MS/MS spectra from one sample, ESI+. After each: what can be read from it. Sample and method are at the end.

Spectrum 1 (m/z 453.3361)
- [67.0550,228] [C5H7+]
- [79.0548,217] [C6H7+]
- [81.0705,584] [C6H9+]
- [91.0547,268] [C7H7+]
- [93.0704,459] [C7H9+]
- [95.0860,902] [C7H11+]
- [105.0702,725] [C8H9+]
- [107.0858,700] [C8H11+]
- [109.1015,487] [C8H13+]
- [119.0857,1000] [C9H11+]
- [121.1013,514] [C9H13+]
- [123.1170,216] [C9H15+]
- [131.0855,320] [C10H11+]
- [133.1012,633] [C10H13+]
- [135.1168,272] [C10H15+]
- [145.1011,579] [C11H13+]
- [147.1167,422] [C11H15+]
- [159.1167,447] [C12H15+]
- [161.1325,316] [C12H17+]
- [163.1479,198] [C12H19+]
- [173.1324,365] [C13H17+]
- [175.1480,377] [C13H19+]
- [177.1639,296] [C13H21+]
- [187.1480,607] [C14H19+]
- [189.1636,657] [C14H21+]
- [191.1430,287] [C13H19O+]
- [191.1791,218] [C14H23+]
- [199.1481,195] [C15H19+]
- [201.1636,460] [C15H21+]
- [203.1793,535] [C15H23+]
- [205.1586,633] [C14H21O+]
- [213.1638,205] [C16H21+]
- [215.1793,207] [C16H23+]
- [219.1747,223] [C15H23O+]
- [407.3304,601] [C29H43O+ (CH2O2 lost)]
- [453.3370,439] [C30H45O3+ (precursor)]
ID: Composition C30H45O3+; not identified further. Class: Prenol lipids. Energy setting: 27.5.

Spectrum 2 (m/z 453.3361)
- [67.0550,394] [C5H7+]
- [69.0707,201] [C5H9+]
- [79.0549,265] [C6H7+]
- [81.0706,542] [C6H9+]
- [83.0497,212] [C5H7O+]
- [91.0547,279] [C7H7+]
- [93.0703,635] [C7H9+]
- [95.0860,929] [C7H11+]
- [105.0702,780] [C8H9+]
- [107.0859,877] [C8H11+]
- [109.1015,557] [C8H13+]
- [119.0857,1000] [C9H11+]
- [121.1013,523] [C9H13+]
- [131.0856,277] [C10H11+]
- [133.1012,551] [C10H13+]
- [135.1168,289] [C10H15+]
- [143.0857,194] [C11H11+]
- [145.1012,700] [C11H13+]
- [147.1168,396] [C11H15+]
- [159.1169,595] [C12H15+]
- [161.1325,382] [C12H17+]
- [163.1482,193] [C12H19+]
- [173.1324,264] [C13H17+]
- [175.1480,282] [C13H19+]
- [177.1633,194] [C13H21+]
- [187.1478,518] [C14H19+]
- [189.1637,499] [C14H21+]
- [201.1638,668] [C15H21+]
- [203.1795,300] [C15H23+]
- [213.1636,296] [C16H21+]
- [215.1792,431] [C16H23+]
- [219.1743,342] [C15H23O+]
- [261.1857,192] [C17H25O2+]
- [407.3305,541] [C29H43O+ (CH2O2 lost)]
- [435.3245,215]
- [453.3377,399] [C30H45O3+ (precursor)]
ID: Composition C30H45O3+; not identified further. Energy setting: 27.5.

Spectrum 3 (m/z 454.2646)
- [55.0551,299] [C4H7+]
- [67.0550,570] [C5H7+]
- [69.0707,416] [C5H9+]
- [71.0499,234] [C4H7O+]
- [79.0549,144] [C6H7+]
- [81.0705,1000] [C6H9+]
- [83.0497,116] [C5H7O+]
- [83.0862,146] [C6H11+]
- [85.0290,635] [C4H5O2+]
- [91.0548,190] [C7H7+]
- [93.0703,199] [C7H9+]
- [95.0494,93] [C6H7O+]
- [95.0861,327] [C7H11+]
- [99.0446,316] [C5H7O2+]
- [101.0235,94] [C4H5O3+]
- [105.0704,244] [C8H9+]
- [107.0857,122] [C8H11+]
- [115.0392,118] [C5H7O3+]
- [119.0855,272] [C9H11+]
- [121.1013,167] [C9H13+]
- [123.1169,512] [C9H15+]
- [127.0391,89] [C6H7O3+]
- [133.1013,137] [C10H13+]
- [137.1325,131] [C10H17+]
- [139.1118,152] [C9H15O+]
- [141.1274,481] [C9H17O+]
- [145.0498,91] [C6H9O4+]
- [155.1429,389] [C10H19O+]
- [161.1325,348] [C12H17+]
- [175.1481,169] [C13H19+]
- [185.1325,113] [C14H17+]
- [193.1587,90] [C13H21O+]
- [203.1427,159] [C14H19O+]
- [221.1535,650] [C14H21O2+]
- [239.1639,623] [C14H23O3+]
- [257.1744,263] [C14H25O4+]
ID: Ion C20H40NO10+, likely [M+NH4]+ of C20H36O10; structure open. Energy setting: 27.5.

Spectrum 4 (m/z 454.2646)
- [55.0551,67] [C4H7+]
- [57.0343,206] [C3H5O+]
- [61.0291,60] [C2H5O2+]
- [67.0550,102] [C5H7+]
- [69.0343,872] [C4H5O+]
- [69.0706,122] [C5H9+]
- [70.0001,47]
- [70.0036,37]
- [71.0497,53] [C4H7O+]
- [73.0292,46] [C3H5O2+]
- [79.0548,62] [C6H7+]
- [81.0341,69] [C5H5O+]
- [81.0706,106] [C6H9+]
- [83.0862,71] [C6H11+]
- [85.0290,840] [C4H5O2+]
- [87.0446,473] [C4H7O2+]
- [91.0547,65] [C7H7+]
- [93.0704,76] [C7H9+]
- [95.0858,64] [C7H11+]
- [97.0288,712] [C5H5O2+]
- [105.0705,56] [C8H9+]
- [107.0858,58] [C8H11+]
- [109.0287,57] [C6H5O2+]
- [109.1013,41] [C8H13+]
- [115.0392,890] [C5H7O3+]
- [119.0859,50] [C9H11+]
- [121.1014,58] [C9H13+]
- [122.0966,97]
- [127.0388,136] [C6H7O3+]
- [133.0495,1000] [C5H9O4+]
- [145.0493,227] [C6H9O4+]
- [150.0761,134] [C5H12NO4+]
- [153.1268,45] [C10H17O+]
- [163.0600,47] [C6H11O5+]
- [209.1537,39]
- [292.1900,43] [C17H26NO3+]
ID: Ion C20H40NO10+, likely [M+NH4]+ of C20H36O10; structure open. Energy setting: 27.5.

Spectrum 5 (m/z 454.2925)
- [55.0550,32]
- [57.0343,38]
- [57.0707,216] [C4H9+]
- [62.0608,265] [C2H8NO+]
- [67.0549,46] [C5H7+]
- [69.0706,38]
- [71.0862,152] [C5H11+]
- [81.0704,57] [C6H9+]
- [83.0861,40] [C6H11+]
- [85.1017,89] [C6H13+]
- [95.0860,78] [C7H11+]
- [97.1015,37]
- [98.9846,56] [H4O4P+]
- [109.1014,41] [C8H13+]
- [155.0103,62] [C3H8O5P+]
- [198.0526,20]
- [216.0637,22]
- [282.2792,94] [C18H36NO+]
- [313.2733,1000] [C19H37O3+]
- [314.2766,64]
- [393.2395,55] [C19H38O6P+ (C2H7NO lost)]
ID: LPE 16:0, C21H44NO7P, [M+H]+; lysophosphatidylethanolamine by its class-specific fragments. The spectrum gives chain length, not branching or attachment site. Energy setting: 27.5.

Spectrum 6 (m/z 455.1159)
- [185.0424,11]
- [206.0549,86] [C9H11NaO4+•]
- [207.0628,103] [C9H12NaO4+]
- [227.0525,29] [C8H12NaO6+]
- [271.0421,48] [C9H12NaO8+]
- [293.0995,12]
- [369.1160,61] [C15H22NaO9+ (C3H2O3 lost)]
- [411.1262,423] [C17H24NaO10+ (CO2 lost)]
- [412.1292,21]
- [455.1153,1000] [C18H24NaO12+ (precursor)]
ID: Ion C18H24NaO12+, likely [M+Na]+ of C18H24O12; structure open. Energy setting: 27.5.
Possible structures for C18H24O12 [M+Na]+ (probability): 19% COc1cc(CO)cc(OC)c1OC1OC(COC(=O)CC(=O)O)C(O)C(O)C1O (in silico); 81% not listed

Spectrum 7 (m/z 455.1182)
- [69.0343,28]
- [79.0185,41] [C5H3O+]
- [81.0341,89] [C5H5O+]
- [85.0289,44] [C4H5O2+]
- [97.0290,56] [C5H5O2+]
- [109.0288,46] [C6H5O2+]
- [125.0232,39]
- [127.0390,55] [C6H7O3+]
- [137.0595,25]
- [141.0545,138] [C7H9O3+]
- [143.0337,58] [C6H7O4+]
- [153.0181,1000] [C7H5O4+]
- [154.0220,20]
- [165.0548,24]
- [169.0683,35]
- [171.0287,99] [C7H7O5+]
- [183.0650,40] [C9H11O4+]
- [207.0647,20]
- [231.0650,42] [C13H11O4+]
- [243.1046,24]
- [249.0747,20]
- [255.0508,24]
- [297.0600,80] [C13H13O8+]
- [315.0710,27]
ID: Ion C20H23O12+, likely [M+H]+ of C20H22O12; structure open. Class: Organooxygen compounds. Energy setting: 27.5.
Possible structures for C20H22O12 [M+H]+ (probability): 44% COc1cc(O)cc(OC2OC(COC(=O)c3cc(O)c(O)c(O)c3)C(O)C(O)C2O)c1; 4% COc1cc(OC2OC(COC(=O)c3cc(O)c(O)c(O)c3)C(O)C(O)C2O)ccc1O; 52% not listed

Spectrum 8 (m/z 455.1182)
- [69.0344,25]
- [79.0185,51] [C5H3O+]
- [81.0341,64] [C5H5O+]
- [85.0290,40] [C4H5O2+]
- [97.0286,55] [C5H5O2+]
- [109.0286,29]
- [115.0544,20]
- [125.0232,51] [C6H5O3+]
- [127.0391,29]
- [143.0344,54] [C6H7O4+]
- [153.0182,1000] [C7H5O4+]
- [154.0219,23]
- [171.0288,52] [C7H7O5+]
- [171.0432,22]
- [203.0702,33]
- [207.0659,30]
- [231.0647,123] [C13H11O4+]
- [249.0756,27]
- [255.0502,28]
- [297.0605,66] [C13H13O8+]
ID: Ion C20H23O12+, likely [M+H]+ of C20H22O12; structure open. Class: Organooxygen compounds. Energy setting: 27.5.
Possible structures for C20H22O12 [M+H]+ (probability): 44% COc1cc(O)cc(OC2OC(COC(=O)c3cc(O)c(O)c(O)c3)C(O)C(O)C2O)c1; 4% COc1cc(OC2OC(COC(=O)c3cc(O)c(O)c(O)c3)C(O)C(O)C2O)ccc1O; 52% not listed

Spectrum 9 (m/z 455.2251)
- [293.1719,1000] [C15H26NaO4+]
- [294.1749,43]
- [455.2250,969] [C21H36NaO9+ (precursor)]
ID: Ion C21H36NaO9+, likely [M+Na]+ of C21H36O9; structure open. Energy setting: 27.5.
Possible structures for C21H36O9 [M+Na]+ (probability): 16% Glucosyl (2E,6E,10x)-10,11-dihydroxy-2,6-farnesadienoate, CC(=CC(=O)OC1OC(CO)C(O)C(O)C1O)CCC=C(C)CCC(O)C(C)(C)O; 84% not listed

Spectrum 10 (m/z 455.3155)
- [55.0550,101] [C4H7+]
- [67.0550,218] [C5H7+]
- [69.0706,252] [C5H9+]
- [79.0548,107] [C6H7+]
- [81.0705,216] [C6H9+]
- [91.0549,172] [C7H7+]
- [93.0705,204] [C7H9+]
- [95.0860,327] [C7H11+]
- [100.1125,98]
- [105.0702,246] [C8H9+]
- [107.0860,232] [C8H11+]
- [109.1015,364] [C8H13+]
- [119.0859,191] [C9H11+]
- [121.1014,131] [C9H13+]
- [131.0856,201] [C10H11+]
- [133.1010,132] [C10H13+]
- [135.1169,127] [C10H15+]
- [143.0858,143] [C11H11+]
- [145.1011,230] [C11H13+]
- [147.0802,114] [C10H11O+]
- [155.1429,95] [C10H19O+]
- [157.1012,125] [C12H13+]
- [159.1166,105] [C12H15+]
- [161.0959,110] [C11H13O+]
- [173.0963,239] [C12H13O+]
- [173.1323,95] [C13H17+]
- [191.1058,155]
- [197.1325,94] [C15H17+]
- [283.1688,141] [C19H23O2+]
- [301.1795,656] [C19H25O3+]
- [302.1864,108]
- [355.2256,182]
- [411.2898,287] [C27H39O3+ (C2H4O lost)]
- [413.3054,170] [C27H41O3+ (C2H2O lost)]
- [437.3044,253] [C29H41O3+ (H2O lost)]
- [455.3140,1000] [C29H43O4+ (precursor)]
ID: Composition C29H43O4+; not identified further. Energy setting: 27.5.

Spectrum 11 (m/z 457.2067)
- [55.0552,22]
- [57.0706,21]
- [67.0548,39]
- [69.0342,52] [C4H5O+]
- [69.0708,20]
- [79.0549,63] [C6H7+]
- [81.0703,61] [C6H9+]
- [83.0497,29]
- [85.0288,39]
- [87.0080,21]
- [91.0546,47] [C7H7+]
- [93.0705,32]
- [95.0861,33]
- [105.0703,52] [C8H9+]
- [107.0495,28]
- [107.0859,152] [C8H11+]
- [109.0654,49] [C7H9O+]
- [109.1013,59] [C8H13+]
- [121.0650,28]
- [121.1015,88] [C9H13+]
- [122.0732,33]
- [127.9815,22]
- [131.0858,31]
- [133.1012,1000] [C10H13+]
- [135.0803,74] [C9H11O+]
- [137.0960,474] [C9H13O+]
- [149.1327,88] [C11H17+]
- [159.0287,35]
- [173.1329,50] [C13H17+]
- [191.1431,410] [C13H19O+]
- [413.3043,43]
ID: Ion C22H33O10+, likely [M+H]+ of C22H32O10; structure open. Class: Fatty Acyls. Energy setting: 27.5.
Possible structures for C22H32O10 [M+H]+ (probability): 21% CC1=CC(=O)CC(C)(C)C1C=CC(C)OC1OC(COC(=O)CC(=O)O)C(O)C(O)C1O (in silico); 79% not listed

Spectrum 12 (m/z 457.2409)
- [71.0500,16]
- [91.0551,11]
- [95.0863,16]
- [107.0867,10]
- [203.0526,462] [C6H12NaO6+]
- [207.1354,34] [C11H20NaO2+]
- [277.1774,332] [C15H26NaO3+]
- [278.1825,10]
- [279.1924,28] [C15H28NaO3+]
- [457.2422,1000] [C21H38NaO9+ (precursor)]
ID: Ion C21H38NaO9+, likely [M+Na]+ of C21H38O9; structure open. Energy setting: 27.5.

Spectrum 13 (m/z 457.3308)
- [55.0550,279] [C4H7+]
- [67.0550,161] [C5H7+]
- [69.0706,297] [C5H9+]
- [79.0549,132] [C6H7+]
- [81.0705,347] [C6H9+]
- [83.0861,172] [C6H11+]
- [91.0546,140] [C7H7+]
- [93.0703,262] [C7H9+]
- [95.0859,368] [C7H11+]
- [97.1015,175] [C7H13+]
- [105.0701,267] [C8H9+]
- [107.0858,312] [C8H11+]
- [109.1015,233] [C8H13+]
- [119.0857,224] [C9H11+]
- [121.1012,290] [C9H13+]
- [123.0804,111] [C8H11O+]
- [131.0853,120] [C10H11+]
- [133.1012,191] [C10H13+]
- [135.1168,147] [C10H15+]
- [137.1324,180] [C10H17+]
- [145.1012,211] [C11H13+]
- [147.1166,117] [C11H15+]
- [157.1014,128] [C12H13+]
- [159.1171,125] [C12H15+]
- [173.0959,192] [C12H13O+]
- [189.1638,232] [C14H21+]
- [207.1744,155] [C14H23O+]
- [213.1270,141] [C15H17O+]
- [215.1433,142] [C15H19O+]
- [231.1376,144] [C15H19O2+]
- [233.1523,115]
- [301.1795,448] [C19H25O3+]
- [337.2154,138]
- [355.2261,316] [C23H31O3+]
- [439.3204,330] [C29H43O3+ (H2O lost)]
- [457.3306,1000] [C29H45O4+ (precursor)]
ID: Composition C29H45O4+; not identified further. Energy setting: 27.5.

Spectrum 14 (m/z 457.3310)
- [55.0551,102] [C4H7+]
- [59.0499,188] [C3H7O+]
- [67.0550,238] [C5H7+]
- [69.0706,168] [C5H9+]
- [79.0548,125] [C6H7+]
- [81.0705,244] [C6H9+]
- [91.0547,290] [C7H7+]
- [93.0704,227] [C7H9+]
- [95.0860,309] [C7H11+]
- [105.0702,207] [C8H9+]
- [107.0857,190] [C8H11+]
- [109.1014,321] [C8H13+]
- [119.0857,209] [C9H11+]
- [121.0650,106] [C8H9O+]
- [121.1016,112] [C9H13+]
- [131.0855,135] [C10H11+]
- [133.0646,129] [C9H9O+]
- [133.1009,106] [C10H13+]
- [143.0855,103] [C11H11+]
- [145.1011,141] [C11H13+]
- [147.0801,111] [C10H11O+]
- [153.0182,488] [C7H5O4+]
- [157.1011,208] [C12H13+]
- [161.0958,99] [C11H13O+]
- [173.0963,182] [C12H13O+]
- [175.1116,529] [C12H15O+]
- [183.1168,101] [C14H15+]
- [201.1271,204] [C14H17O+]
- [241.1588,118] [C17H21O+]
- [259.1693,119] [C17H23O2+]
- [395.2937,202] [C27H39O2+ (C2H6O2 lost)]
- [413.3043,1000] [C27H41O3+ (C2H4O lost)]
- [414.3074,95]
- [439.2476,169]
- [439.3193,360]
- [457.3296,169] [C29H45O4+ (precursor)]
ID: Best ion formula, uncertain: C29H45O4+. Energy setting: 27.5.

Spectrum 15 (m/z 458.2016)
- [53.0394,41] [C4H5+]
- [55.0187,30]
- [55.0550,220] [C4H7+]
- [59.0500,59] [C3H7O+]
- [65.0393,74] [C5H5+]
- [67.0549,78] [C5H7+]
- [69.0342,327] [C4H5O+]
- [81.0342,175] [C5H5O+]
- [83.0497,1000] [C5H7O+]
- [85.0290,264] [C4H5O2+]
- [91.0551,31]
- [93.0340,151] [C6H5O+]
- [93.0705,33]
- [95.0496,47] [C6H7O+]
- [97.0288,274] [C5H5O2+]
- [99.0445,60] [C5H7O2+]
- [105.0702,61] [C8H9+]
- [107.0858,34]
- [109.0287,142] [C6H5O2+]
- [111.0443,518] [C6H7O2+]
- [121.0285,163] [C7H5O2+]
- [123.0807,94] [C8H11O+]
- [127.0391,239] [C6H7O3+]
- [137.0596,36]
- [139.0389,900] [C7H7O3+]
- [145.0495,107] [C6H9O4+]
- [157.0495,442] [C7H9O4+]
- [173.0963,38]
- [255.0851,72]
- [279.1232,46] [C15H19O5+]
- [283.0807,103] [C13H15O7+]
- [301.0916,353] [C13H17O8+]
- [319.1019,666] [C13H19O9+]
- [371.2209,45]
- [399.2520,35]
- [441.2635,142]
ID: Ion C21H32NO10+, likely [M+NH4]+ of C21H28O10; structure open. Energy setting: 27.5.

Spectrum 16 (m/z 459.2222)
- [55.0550,290] [C4H7+]
- [67.0549,155] [C5H7+]
- [69.0341,154] [C4H5O+]
- [69.0706,163] [C5H9+]
- [71.0498,43] [C4H7O+]
- [79.0550,95] [C6H7+]
- [81.0341,111] [C5H5O+]
- [81.0705,251] [C6H9+]
- [83.0497,1000] [C5H7O+]
- [85.0291,199] [C4H5O2+]
- [87.0081,84] [C3H3O3+]
- [91.0546,51] [C7H7+]
- [93.0704,146] [C7H9+]
- [95.0497,88] [C6H7O+]
- [95.0860,189] [C7H11+]
- [97.0286,66] [C5H5O2+]
- [99.0445,68] [C5H7O2+]
- [105.0186,53] [C3H5O4+]
- [105.0701,73] [C8H9+]
- [107.0859,124] [C8H11+]
- [109.0285,90] [C6H5O2+]
- [109.0651,102] [C7H9O+]
- [109.1014,290] [C8H13+]
- [119.0859,96] [C9H11+]
- [121.1014,68] [C9H13+]
- [123.0807,48] [C8H11O+]
- [125.0963,49] [C8H13O+]
- [127.0391,107] [C6H7O3+]
- [133.1012,112] [C10H13+]
- [135.0807,44] [C9H11O+]
- [135.1169,180] [C10H15+]
- [137.0961,549] [C9H13O+]
- [145.0498,44] [C6H9O4+]
- [155.1065,119] [C9H15O2+]
- [175.1483,128] [C13H19+]
- [193.1586,674] [C13H21O+]
ID: Ion C22H35O10+, likely [M+H]+ of C22H34O10; structure open. Energy setting: 27.5.

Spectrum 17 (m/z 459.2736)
- [55.0551,280] [C4H7+]
- [67.0550,422] [C5H7+]
- [69.0706,109] [C5H9+]
- [79.0548,518] [C6H7+]
- [81.0341,1000] [C5H5O+]
- [81.0705,412] [C6H9+]
- [83.0497,136] [C5H7O+]
- [83.0861,237] [C6H11+]
- [91.0547,568] [C7H7+]
- [93.0704,284] [C7H9+]
- [95.0496,347] [C6H7O+]
- [95.0860,161] [C7H11+]
- [97.1015,137] [C7H13+]
- [105.0702,394] [C8H9+]
- [107.0494,197] [C7H7O+]
- [107.0859,137] [C8H11+]
- [111.0807,97] [C7H11O+]
- [117.0700,133] [C9H9+]
- [119.0857,220] [C9H11+]
- [121.0649,107] [C8H9O+]
- [121.1013,89] [C9H13+]
- [125.0962,96] [C8H13O+]
- [129.0699,236] [C10H9+]
- [131.0856,220] [C10H11+]
- [133.0648,97] [C9H9O+]
- [133.1012,177] [C10H13+]
- [145.0647,223] [C10H9O+]
- [147.1167,184] [C11H15+]
- [157.1011,182] [C12H13+]
- [175.1117,192] [C12H15O+]
- [193.1222,485] [C12H17O2+]
- [273.1483,138] [C17H21O3+]
- [349.2157,106] [C24H29O2+]
- [367.2263,308] [C24H31O3+ (C3H8O3 lost)]
- [385.2368,318] [C24H33O4+ (C3H6O2 lost)]
- [459.2737,843] [C27H39O6+ (precursor)]
ID: Composition C27H39O6+; not identified further. Energy setting: 27.5.

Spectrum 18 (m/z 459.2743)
- [55.0187,93] [C3H3O+]
- [55.0550,341] [C4H7+]
- [67.0550,378] [C5H7+]
- [69.0706,98] [C5H9+]
- [79.0548,469] [C6H7+]
- [81.0341,548] [C5H5O+]
- [81.0705,322] [C6H9+]
- [83.0860,217] [C6H11+]
- [91.0547,337] [C7H7+]
- [93.0704,237] [C7H9+]
- [95.0496,197] [C6H7O+]
- [95.0859,153] [C7H11+]
- [97.1016,214] [C7H13+]
- [105.0701,235] [C8H9+]
- [107.0495,238] [C7H7O+]
- [107.0859,189] [C8H11+]
- [109.1013,99] [C8H13+]
- [117.0701,120] [C9H9+]
- [119.0855,143] [C9H11+]
- [121.0650,140] [C8H9O+]
- [125.0963,158] [C8H13O+]
- [129.0699,138] [C10H9+]
- [131.0854,173] [C10H11+]
- [133.0649,89] [C9H9O+]
- [133.1011,101] [C10H13+]
- [145.0647,293] [C10H9O+]
- [145.1008,89] [C11H13+]
- [157.1012,100] [C12H13+]
- [175.1117,96] [C12H15O+]
- [193.1221,283] [C12H17O2+]
- [273.1480,196] [C17H21O3+]
- [349.2157,197] [C24H29O2+]
- [367.2262,446] [C24H31O3+ (C3H8O3 lost)]
- [385.2370,430] [C24H33O4+ (C3H6O2 lost)]
- [403.2478,94] [C24H35O5+ (C3H4O lost)]
- [459.2735,1000] [C27H39O6+ (precursor)]
ID: Composition C27H39O6+; not identified further. Energy setting: 27.5.

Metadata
Species named by the depositors: Stachyurus yunnanensis
MS platform: Q Exactive
Project: Reference metabolome of Stachyurus yunnanensis, several tissues, redundant spectra removed
